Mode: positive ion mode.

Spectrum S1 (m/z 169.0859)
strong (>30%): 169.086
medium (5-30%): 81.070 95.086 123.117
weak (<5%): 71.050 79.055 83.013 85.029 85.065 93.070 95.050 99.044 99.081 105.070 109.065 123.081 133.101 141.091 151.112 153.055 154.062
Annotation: C9H13O3+; most likely C9H12O3 as [M+H]+. No structure assigned. Likely class: Pyrans. RT 9.2 min.
Ranked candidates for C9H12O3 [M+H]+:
- Germicidin D, Cc1c(O)cc(C(C)C)oc1=O, p=0.27
- 3,6-diethyl-4-hydroxypyran-2-one, CCc1cc(O)c(CC)c(=O)o1, p=0.23
- 4-hydroxy-5-methyl-6-propan-2-ylpyran-2-one, Cc1c(O)cc(=O)oc1C(C)C, p=0.17
- 2-ethyl-5-hydroxy-3,6-dimethylpyran-4-one, CCc1oc(C)c(O)c(=O)c1C, p=0.05
- 2-ethyl-3-hydroxy-5,6-dimethylpyran-4-one, CCc1oc(C)c(C)c(=O)c1O, p=0.04
- none of these, p=0.24

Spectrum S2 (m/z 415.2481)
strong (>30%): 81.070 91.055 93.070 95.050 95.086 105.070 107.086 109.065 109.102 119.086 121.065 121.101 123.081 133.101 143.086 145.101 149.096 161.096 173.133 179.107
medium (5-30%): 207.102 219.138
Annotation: Main product ions: 161.096 C11H13O+, 107.086 C8H11+. The ion is C25H35O5+. RT 9.5 min.

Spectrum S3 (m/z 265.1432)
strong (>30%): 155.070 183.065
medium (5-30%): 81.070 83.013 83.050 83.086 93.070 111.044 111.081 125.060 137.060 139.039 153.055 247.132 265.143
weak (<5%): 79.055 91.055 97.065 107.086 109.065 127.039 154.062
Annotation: The ion is C15H21O4+. Likely class: Pyrans. RT 9.2 min.

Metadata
Organism: Streptomyces scabies
Acquired on: Q Exactive
Run details: genotype: knockout; medium: YMS; extract: methanol
Study: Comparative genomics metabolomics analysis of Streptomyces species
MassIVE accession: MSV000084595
